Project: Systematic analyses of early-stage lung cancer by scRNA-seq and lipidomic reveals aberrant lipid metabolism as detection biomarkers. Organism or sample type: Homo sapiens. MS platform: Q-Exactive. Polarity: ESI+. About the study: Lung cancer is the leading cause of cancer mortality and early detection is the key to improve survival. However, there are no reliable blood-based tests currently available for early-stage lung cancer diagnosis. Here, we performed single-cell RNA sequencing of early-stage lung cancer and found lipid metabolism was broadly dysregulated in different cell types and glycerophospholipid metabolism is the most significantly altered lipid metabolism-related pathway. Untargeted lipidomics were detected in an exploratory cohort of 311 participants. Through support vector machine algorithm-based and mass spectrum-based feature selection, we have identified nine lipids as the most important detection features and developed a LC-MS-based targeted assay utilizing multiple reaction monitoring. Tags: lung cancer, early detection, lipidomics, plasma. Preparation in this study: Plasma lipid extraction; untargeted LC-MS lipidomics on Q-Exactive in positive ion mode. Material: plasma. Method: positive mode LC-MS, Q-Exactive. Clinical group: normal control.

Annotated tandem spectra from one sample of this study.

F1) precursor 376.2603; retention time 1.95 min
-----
57.0708 119 "C4H9+"
59.0613 150 "C2H7N2+"
69.0344 22 "C4H5O+"
85.0292 43 "C4H5O2+"
88.1128 177 "C5H14N+"
126.0553 18 "C6H8NO2+"
209.1290 93 "C11H17N2O2+"
218.1290 32 "C12H16N3O+"
275.1757 46 "C16H23N2O2+"
292.2025 74 "C16H26N3O2+ loss of C5H8O"
293.1849 58
302.1870 138 "C17H24N3O2+ loss of C4H10O"
303.1903 21
376.2603 1000 "C21H34N3O3+ precursor"
-----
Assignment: Ion formula C21H34N3O3+; adduct and structure open. Likely class: Benzene and substituted derivatives. (p = 0.99)

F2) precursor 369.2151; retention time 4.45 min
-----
57.0706 84 "C4H9+"
59.0611 231
67.0551 85 "C5H7+"
81.0707 77 "C6H9+"
83.0499 132 "C5H7O+"
91.9269 60
91.9324 280
164.9204 66
182.2111 70
313.1211 113
333.2411 1000 "C19H34NaO3+ loss of HCl"
334.2444 108
369.2188 433 "C19H35ClNaO3+ precursor"
-----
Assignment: Ion C19H35ClNaO3+, likely [M+Na]+ of C19H35ClO3; structure open. (p = 0.91)

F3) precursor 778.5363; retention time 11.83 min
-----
67.0549 120 "C5H7+"
71.0863 53 "C5H11+"
81.0704 122 "C6H9+"
86.0972 573 "C5H12N+"
91.9299 176
93.0704 92 "C7H9+"
95.0862 112 "C7H11+"
121.1017 58 "C9H13+"
146.9822 1000 "C2H5NaO4P+"
184.0741 341
595.4717 225
596.4722 56
719.4669 196
778.5339 662 "C42H78NNaO8P+ precursor"
-----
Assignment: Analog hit: PC 34:1 | [M+Na]+ | delta -4.0313 | -H4. Likely C42H78NO8P, observed as [M+Na]+. Suggests four fewer hydrogens (two more double bonds or rings). The formula is firmer than the structure.

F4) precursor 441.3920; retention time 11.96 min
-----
57.0708 652 "C4H9+"
59.0613 889
71.0863 1000 "C5H11+"
83.0498 98 "C5H7O+"
85.1019 462 "C6H13+"
88.1125 91
91.9323 111
101.0604 438 "C5H9O2+"
111.0446 490 "C6H7O2+"
129.0551 694 "C6H9O3+"
147.0655 421 "C6H11O4+"
241.1811 144 "C14H25O3+"
298.3331 72
311.2599 67 "C19H35O3+"
-----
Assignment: Ion C27H53O4+, likely [M+H]+ of C27H52O4; structure open. Likely class: Fatty Acyls. (p = 0.90).
Ranked candidates for C27H52O4 [M+H]+: 0.14 CCCCCCCCCCCCCOC(=O)CCCCC(=O)OCCCCCCCC (in silico); 0.86 not listed

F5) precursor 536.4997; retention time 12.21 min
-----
67.0550 45 "C5H7+"
70.0659 39
81.0708 58 "C6H9+"
82.0659 197 "C5H8N+"
88.1129 78 "C5H14N+"
93.0703 40 "C7H9+"
95.0861 51 "C7H11+"
96.0813 60 "C6H10N+"
262.2535 1000 "C18H32N+"
263.2565 149
264.2679 64
280.2642 55 "C18H34NO+"
518.4943 105 "C34H64NO2+ loss of H2O"
536.5026 40 "C34H66NO3+ precursor"
-----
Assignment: Ion C34H66NO3+, likely [M+H]+ of C34H65NO3; structure open. (p = 0.97)

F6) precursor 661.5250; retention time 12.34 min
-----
67.0551 151 "C5H7+"
69.0709 148 "C5H9+"
81.0706 140 "C6H9+"
83.0863 146 "C6H11+"
93.0706 130 "C7H9+"
95.0862 186 "C7H11+"
264.2690 762 "C18H34N+"
265.2727 122
280.2643 408 "C18H34NO+"
502.4994 539 "C34H64NO+"
503.5027 165
520.5101 1000 "C34H66NO2+"
521.5131 291
643.5151 109
-----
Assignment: Ion formula C36H74N2O6P+; adduct and structure open. (p = 1.00)

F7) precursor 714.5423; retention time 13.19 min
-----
67.0551 244 "C5H7+"
69.0707 202 "C5H9+"
79.0548 64 "C6H7+"
81.0707 301 "C6H9+"
83.0862 65 "C6H11+"
86.0970 65 "C5H12N+"
93.0705 70 "C7H9+"
95.0860 208 "C7H11+"
121.1018 70 "C9H13+"
125.0003 61 "C2H6O4P+"
184.0739 586
337.2745 1000 "C21H37O3+"
338.2774 68
378.2769 315 "C19H41NO4P+"
-----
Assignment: [M+H]+ of PC O-32:3, C40H76NO7P (rule-based lipid annotation).

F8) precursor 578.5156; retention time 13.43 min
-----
67.0551 72 "C5H7+"
76.0402 46 "C2H6NO2+"
79.0551 108 "C6H7+"
81.0707 77 "C6H9+"
93.0706 127 "C7H9+"
95.0863 62 "C7H11+"
107.0862 64 "C8H11+"
108.0450 214 "C6H6NO+"
121.1017 69 "C9H13+"
135.1173 49 "C10H15+"
140.0710 114 "C7H10NO2+"
290.2484 68 "C19H32NO+"
322.2748 1000 "C20H36NO2+"
323.2778 125
-----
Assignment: Ion formula C36H68NO4+; adduct and structure open. (p = 0.98)

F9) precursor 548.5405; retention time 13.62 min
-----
60.0816 66
67.0550 32
81.0707 33
82.0658 87 "C5H8N+"
83.0863 34
88.1128 423 "C5H14N+"
102.1284 1000 "C6H16N+"
236.2376 269 "C16H30N+"
252.2689 74 "C17H34N+"
264.2691 601 "C18H34N+"
265.2734 71
282.2800 30
530.5333 39
548.5440 222 "C36H70NO2+ precursor"
-----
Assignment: Level 3: Cer 36:1;O2 | C36H71NO3 | [M+H-H2O]+. Only the total of carbons and double bonds is known.

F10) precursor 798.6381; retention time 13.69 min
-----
60.0817 37
71.0738 12
86.0972 183 "C5H12N+"
104.1076 19
125.0003 101 "C2H6O4P+"
184.0476 14
184.0738 1000
185.0776 35
339.2896 12
798.6389 52 "C46H89NO7P+ precursor"
-----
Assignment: Level 3: PC O-38:3 | C46H88NO7P | [M+H]+. Sum composition; the individual chains are not resolved.

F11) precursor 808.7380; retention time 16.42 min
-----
57.0708 410 "C4H9+"
67.0551 378 "C5H7+"
69.0707 592 "C5H9+"
71.0864 589 "C5H11+"
81.0707 670 "C6H9+"
83.0863 522 "C6H11+"
95.0863 1000 "C7H11+"
97.1019 482 "C7H13+"
109.1018 520 "C8H13+"
159.1170 531 "C12H15+"
367.3369 855 "C27H43+"
368.3396 419
405.3115 473
537.4895 465 "C34H65O4+"
-----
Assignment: Ion formula C50H98NO6+; adduct and structure open. (p = 0.95)

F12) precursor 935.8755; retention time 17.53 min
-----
71.0863 66 "C5H11+"
81.0705 71 "C6H9+"
83.0863 160 "C6H11+"
85.1019 57 "C6H13+"
88.1128 1000 "C5H14N+"
89.1155 46
90.9772 73
91.9323 157
95.0861 202 "C7H11+"
102.1284 208 "C6H16N+"
109.1017 74 "C8H13+"
184.0733 67
663.6261 60
689.6448 63
-----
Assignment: Ion formula C58H115N2O6+; adduct and structure open. This ion alone may not settle the call. (p = 0.90)
